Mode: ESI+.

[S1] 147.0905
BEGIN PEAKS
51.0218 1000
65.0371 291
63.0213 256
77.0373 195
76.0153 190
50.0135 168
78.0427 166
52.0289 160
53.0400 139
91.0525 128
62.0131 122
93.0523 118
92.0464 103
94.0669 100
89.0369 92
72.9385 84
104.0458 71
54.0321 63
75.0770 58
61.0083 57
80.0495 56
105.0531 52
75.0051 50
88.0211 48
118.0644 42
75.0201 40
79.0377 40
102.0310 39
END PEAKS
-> Likely formula C9H10N2 ([M+H]+, ion C9H11N2+). Retention time: 0.8 min.
Possible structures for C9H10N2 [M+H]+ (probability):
- Dimethylbenzimidazole, Cc1cc2nc[nH]c2cc1C 34%
- 2,6-dimethyl-1H-benzimidazole, Cc1ccc2nc(C)[nH]c2c1 8%
- not listed 58%
Fragment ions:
- 118.0644 C8H8N+ loss of CH3N
- 91.0525 C7H7+ loss of C2H4N2
- 89.0369 C7H5+ loss of C2H6N2
- 80.0495 C5H6N+ loss of C4H5N
- 77.0373 C6H5+ loss of C3H6N2
- 65.0371 C5H5+ loss of C4H6N2
- 63.0213 C5H3+ loss of C4H8N2
- 54.0321 C3H4N+ loss of C6H7N
- 53.0400 C4H5+ loss of C5H6N2
- 51.0218 C4H3+ loss of C5H8N2

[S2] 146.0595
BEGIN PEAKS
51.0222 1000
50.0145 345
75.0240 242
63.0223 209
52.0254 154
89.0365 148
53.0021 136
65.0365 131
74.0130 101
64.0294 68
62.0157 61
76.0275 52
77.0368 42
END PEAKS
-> Ion formula C9H8NO+; adduct and structure open. Retention time: 1.1 min.
Fragment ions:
- 77.0368 C6H5+ loss of C3H3NO
- 63.0223 C5H3+ loss of C4H5NO
- 53.0021 C3HO+ loss of C6H7N
- 51.0222 C4H3+ loss of C5H5NO

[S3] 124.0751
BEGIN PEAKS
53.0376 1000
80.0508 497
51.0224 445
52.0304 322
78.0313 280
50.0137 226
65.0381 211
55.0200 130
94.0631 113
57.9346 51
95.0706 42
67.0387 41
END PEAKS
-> Likely formula C7H9NO ([M+H]+, ion C7H10NO+). Retention time: 0.7 min.
Fragment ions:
- 80.0508 C5H6N+ loss of C2H4O
- 65.0381 C5H5+ loss of C2H5NO
- 53.0376 C4H5+ loss of C3H5NO
- 51.0224 C4H3+ loss of C3H7NO

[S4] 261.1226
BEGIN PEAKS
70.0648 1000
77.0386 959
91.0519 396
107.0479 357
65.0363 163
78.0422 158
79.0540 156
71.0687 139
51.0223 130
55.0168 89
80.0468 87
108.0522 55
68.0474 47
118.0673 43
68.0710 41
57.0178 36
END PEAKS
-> [M+H]+ of C14H16N2O3: cyclo(tyrosyl-prolyl), O=C1NC(Cc2ccc(O)cc2)C(=O)N2CCCC12, or an isomer much like it. Retention time: 1.0 min.
Possible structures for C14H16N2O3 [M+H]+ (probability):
- cyclo(tyrosyl-prolyl), O=C1NC(Cc2ccc(O)cc2)C(=O)N2CCCC12 92%
- not listed 8%
Fragment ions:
- 107.0479 C7H7O+
- 79.0540 C6H7+
- 77.0386 C6H5+
- 70.0648 C4H8N+
- 55.0168 C3H3O+
- 51.0223 C4H3+

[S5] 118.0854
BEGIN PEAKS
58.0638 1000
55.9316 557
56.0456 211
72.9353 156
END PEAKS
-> Ion formula C5H12NO2+; adduct and structure open. Retention time: 0.3 min.
Fragment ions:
- 58.0638 C3H8N+ loss of C2H4O2

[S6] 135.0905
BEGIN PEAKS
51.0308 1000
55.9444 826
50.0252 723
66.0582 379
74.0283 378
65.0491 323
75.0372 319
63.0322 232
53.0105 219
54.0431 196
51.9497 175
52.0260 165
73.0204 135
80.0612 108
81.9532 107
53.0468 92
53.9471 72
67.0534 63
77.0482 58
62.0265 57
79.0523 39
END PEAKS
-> Not annotated. Retention time: 1.0 min.

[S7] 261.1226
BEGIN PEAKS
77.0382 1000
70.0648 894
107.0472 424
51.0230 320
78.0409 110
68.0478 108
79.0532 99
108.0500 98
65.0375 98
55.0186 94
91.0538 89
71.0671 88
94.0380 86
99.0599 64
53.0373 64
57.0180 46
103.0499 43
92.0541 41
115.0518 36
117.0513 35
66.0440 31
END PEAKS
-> [M+H]+ of C14H16N2O3: cyclo(tyrosyl-prolyl), O=C1NC(Cc2ccc(O)cc2)C(=O)N2CCCC12, or an isomer much like it. Retention time: 1.0 min.
Possible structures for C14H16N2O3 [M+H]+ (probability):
- cyclo(tyrosyl-prolyl), O=C1NC(Cc2ccc(O)cc2)C(=O)N2CCCC12 91%
- not listed 9%
Fragment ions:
- 107.0472 C7H7O+
- 103.0499 C3H7N2O2+
- 91.0538 C7H7+
- 79.0532 C6H7+
- 77.0382 C6H5+
- 70.0648 C4H8N+
- 68.0478 C4H6N+
- 65.0375 C5H5+
- 55.0186 C3H3O+
- 53.0373 C4H5+
- 51.0230 C4H3+

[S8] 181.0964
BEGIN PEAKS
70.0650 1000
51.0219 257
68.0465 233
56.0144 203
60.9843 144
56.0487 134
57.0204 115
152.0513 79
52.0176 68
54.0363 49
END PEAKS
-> Ion formula C9H13N2O2+; adduct and structure open. Retention time: 0.6 min.
Fragment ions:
- 70.0650 C4H8N+
- 56.0487 C3H6N+
- 56.0144 C2H2NO+
- 52.0176 C3H2N+
- 51.0219 C4H3+

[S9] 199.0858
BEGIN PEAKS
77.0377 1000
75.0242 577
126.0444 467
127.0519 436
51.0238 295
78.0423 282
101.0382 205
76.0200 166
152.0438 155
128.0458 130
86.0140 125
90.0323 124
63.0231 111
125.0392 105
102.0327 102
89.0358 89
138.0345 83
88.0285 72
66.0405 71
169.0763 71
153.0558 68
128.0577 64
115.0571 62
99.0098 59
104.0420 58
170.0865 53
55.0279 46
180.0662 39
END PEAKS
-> Likely formula C12H10N2O ([M+H]+, ion C12H11N2O+). Retention time: 1.1 min.
Fragment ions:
- 169.0763 C11H9N2+ loss of CH2O
- 102.0327 C7H4N+ loss of C5H7NO
- 101.0382 C8H5+ loss of C4H6N2O
- 90.0323 C6H4N+
- 77.0377 C6H5+
- 63.0231 C5H3+
- 55.0279 C2H3N2+
- 51.0238 C4H3+

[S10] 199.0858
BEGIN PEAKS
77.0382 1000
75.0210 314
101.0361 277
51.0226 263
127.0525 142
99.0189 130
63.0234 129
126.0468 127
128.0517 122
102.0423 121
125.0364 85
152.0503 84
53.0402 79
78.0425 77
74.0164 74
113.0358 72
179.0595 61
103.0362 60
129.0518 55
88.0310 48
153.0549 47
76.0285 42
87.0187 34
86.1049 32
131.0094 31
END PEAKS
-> Ion formula C12H11N2O+; adduct and structure open. This ion alone may not settle the call. Retention time: 1.1 min.
Fragment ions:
- 152.0503 C11H6N+ loss of CH5NO
- 127.0525 C10H7+ loss of C2H4N2O
- 77.0382 C6H5+
- 63.0234 C5H3+
- 51.0226 C4H3+

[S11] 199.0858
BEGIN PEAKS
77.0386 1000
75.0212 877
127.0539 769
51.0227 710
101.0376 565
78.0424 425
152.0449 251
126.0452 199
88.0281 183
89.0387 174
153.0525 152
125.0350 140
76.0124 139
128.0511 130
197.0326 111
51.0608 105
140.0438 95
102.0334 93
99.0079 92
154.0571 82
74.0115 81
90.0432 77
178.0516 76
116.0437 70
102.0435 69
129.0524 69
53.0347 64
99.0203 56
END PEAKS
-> Likely formula C12H10N2O ([M+H]+, ion C12H11N2O+). Retention time: 1.1 min.
Fragment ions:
- 127.0539 C10H7+ loss of C2H4N2O
- 102.0334 C7H4N+ loss of C5H7NO
- 101.0376 C8H5+ loss of C4H6N2O
- 89.0387 C7H5+
- 77.0386 C6H5+
- 51.0227 C4H3+

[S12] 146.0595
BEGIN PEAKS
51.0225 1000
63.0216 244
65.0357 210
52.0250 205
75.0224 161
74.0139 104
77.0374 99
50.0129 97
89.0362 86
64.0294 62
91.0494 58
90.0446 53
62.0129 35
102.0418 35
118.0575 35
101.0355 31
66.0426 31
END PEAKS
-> Ion formula C9H8NO+; adduct and structure open. Retention time: 1.1 min.
Fragment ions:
- 77.0374 C6H5+ loss of C3H3NO
- 63.0216 C5H3+ loss of C4H5NO
- 51.0225 C4H3+ loss of C5H5NO

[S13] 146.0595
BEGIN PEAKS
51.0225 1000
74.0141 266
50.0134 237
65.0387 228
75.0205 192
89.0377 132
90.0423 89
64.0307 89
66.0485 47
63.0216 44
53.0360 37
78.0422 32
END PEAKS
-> Ion formula C9H8NO+; adduct and structure open. Retention time: 1.1 min.
Fragment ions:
- 89.0377 C7H5+ loss of C2H3NO
- 65.0387 C5H5+ loss of C4H3NO
- 63.0216 C5H3+ loss of C4H5NO
- 51.0225 C4H3+ loss of C5H5NO

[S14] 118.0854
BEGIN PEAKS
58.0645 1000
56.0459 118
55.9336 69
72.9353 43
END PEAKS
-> Ion formula C5H12NO2+; adduct and structure open. Retention time: 0.3 min.
Fragment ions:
- 58.0645 C3H8N+ loss of C2H4O2

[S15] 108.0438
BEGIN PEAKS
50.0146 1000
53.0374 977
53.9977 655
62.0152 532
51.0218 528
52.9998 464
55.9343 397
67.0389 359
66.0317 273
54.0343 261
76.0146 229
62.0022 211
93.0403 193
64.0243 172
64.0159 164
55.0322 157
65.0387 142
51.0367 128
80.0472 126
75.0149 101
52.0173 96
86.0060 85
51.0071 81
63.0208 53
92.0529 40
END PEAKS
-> Likely formula C6H5NO ([M+H]+, ion C6H6NO+). Retention time: 0.4 min.
Fragment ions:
- 65.0387 C5H5+ loss of HNCO
- 62.0022 C4N+ loss of C2H6O
- 54.0343 C3H4N+ loss of C3H2O
- 53.9977 C2NO+ loss of C4H6
- 53.0374 C4H5+ loss of C2HNO
- 52.0173 C3H2N+ loss of C3H4O
- 51.0218 C4H3+ loss of C2H3NO

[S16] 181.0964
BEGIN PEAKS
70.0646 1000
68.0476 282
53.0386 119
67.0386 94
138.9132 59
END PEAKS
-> Ion formula C9H13N2O2+; adduct and structure open. Retention time: 0.6 min.
Fragment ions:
- 70.0646 C4H8N+
- 68.0476 C4H6N+
- 53.0386 C4H5+

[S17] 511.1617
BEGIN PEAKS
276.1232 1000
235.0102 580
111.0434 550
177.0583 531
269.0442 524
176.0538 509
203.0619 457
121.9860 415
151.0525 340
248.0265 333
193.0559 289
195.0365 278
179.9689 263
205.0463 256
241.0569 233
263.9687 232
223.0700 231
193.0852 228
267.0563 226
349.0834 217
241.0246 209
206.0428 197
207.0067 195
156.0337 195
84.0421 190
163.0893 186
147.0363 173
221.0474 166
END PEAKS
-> No confident match or formula. Retention time: 0.6 min.

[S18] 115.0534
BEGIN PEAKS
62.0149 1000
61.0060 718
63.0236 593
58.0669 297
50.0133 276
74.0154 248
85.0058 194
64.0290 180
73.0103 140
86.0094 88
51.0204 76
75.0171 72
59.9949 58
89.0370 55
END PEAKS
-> Ion formula C9H7+; adduct and structure open. May be an in-source fragment. Retention time: 1.1 min.
Fragment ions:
- 89.0370 C7H5+ loss of C2H2
- 63.0236 C5H3+ loss of C4H4

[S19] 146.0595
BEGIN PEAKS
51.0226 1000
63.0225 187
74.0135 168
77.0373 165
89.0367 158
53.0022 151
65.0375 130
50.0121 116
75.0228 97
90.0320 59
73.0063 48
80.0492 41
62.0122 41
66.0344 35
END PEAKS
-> Ion formula C9H8NO+; adduct and structure open. Retention time: 1.1 min.
Fragment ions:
- 90.0320 C6H4N+ loss of C3H4O
- 89.0367 C7H5+ loss of C2H3NO
- 80.0492 C5H6N+ loss of C4H2O
- 77.0373 C6H5+ loss of C3H3NO
- 65.0375 C5H5+ loss of C4H3NO
- 63.0225 C5H3+ loss of C4H5NO
- 53.0022 C3HO+ loss of C6H7N
- 51.0226 C4H3+ loss of C5H5NO

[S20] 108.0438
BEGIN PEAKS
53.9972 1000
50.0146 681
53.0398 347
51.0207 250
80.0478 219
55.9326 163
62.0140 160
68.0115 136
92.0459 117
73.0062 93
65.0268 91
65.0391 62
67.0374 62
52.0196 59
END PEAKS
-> Ion formula C6H6NO+; adduct and structure open. Retention time: 0.4 min.
Fragment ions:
- 80.0478 C5H6N+ loss of CO
- 68.0115 C3H2NO+ loss of C3H4
- 65.0391 C5H5+ loss of HNCO
- 53.9972 C2NO+ loss of C4H6
- 53.0398 C4H5+ loss of C2HNO

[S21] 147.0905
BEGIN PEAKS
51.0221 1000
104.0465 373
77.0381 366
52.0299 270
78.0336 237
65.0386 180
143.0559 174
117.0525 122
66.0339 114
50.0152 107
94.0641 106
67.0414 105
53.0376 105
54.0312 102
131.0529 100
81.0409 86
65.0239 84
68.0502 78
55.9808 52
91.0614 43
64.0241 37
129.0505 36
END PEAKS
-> Likely formula C9H10N2 ([M+H]+, ion C9H11N2+). Retention time: 0.8 min.
Possible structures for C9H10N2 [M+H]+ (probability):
- Dimethylbenzimidazole, Cc1cc2nc[nH]c2cc1C 34%
- Myosmine, c1cncc(C2=NCCC2)c1 7%
- 3-phenyl-2,3-dihydro-1H-pyrazole, C1=CC(c2ccccc2)NN1 4%
- not listed 55%
Fragment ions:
- 94.0641 C6H8N+ loss of C3H3N
- 78.0336 C5H4N+ loss of C4H7N
- 77.0381 C6H5+ loss of C3H6N2
- 68.0502 C4H6N+ loss of C5H5N
- 66.0339 C4H4N+ loss of C5H7N
- 65.0386 C5H5+ loss of C4H6N2
- 53.0376 C4H5+ loss of C5H6N2
- 51.0221 C4H3+ loss of C5H8N2

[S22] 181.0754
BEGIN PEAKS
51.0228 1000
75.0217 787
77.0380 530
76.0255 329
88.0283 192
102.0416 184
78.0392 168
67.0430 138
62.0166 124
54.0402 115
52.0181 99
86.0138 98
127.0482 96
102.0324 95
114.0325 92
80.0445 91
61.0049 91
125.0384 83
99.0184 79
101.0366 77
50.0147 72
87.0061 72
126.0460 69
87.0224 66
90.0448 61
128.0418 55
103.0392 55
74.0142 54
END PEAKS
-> Ion formula C12H9N2+; adduct and structure open. May be an in-source fragment. Retention time: 1.1 min.
Fragment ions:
- 102.0324 C7H4N+ loss of C5H5N
- 77.0380 C6H5+
- 52.0181 C3H2N+
- 51.0228 C4H3+

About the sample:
Organism or sample type: Antarctic bacteria
Instrument: Agilent QTOF
Study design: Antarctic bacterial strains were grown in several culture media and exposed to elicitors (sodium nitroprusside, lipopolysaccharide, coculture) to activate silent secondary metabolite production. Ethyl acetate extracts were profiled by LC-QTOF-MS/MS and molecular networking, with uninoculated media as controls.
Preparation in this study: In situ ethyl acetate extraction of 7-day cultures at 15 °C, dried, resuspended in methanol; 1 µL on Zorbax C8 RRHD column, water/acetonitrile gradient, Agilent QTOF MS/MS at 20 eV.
Sample: medium: YES
Project: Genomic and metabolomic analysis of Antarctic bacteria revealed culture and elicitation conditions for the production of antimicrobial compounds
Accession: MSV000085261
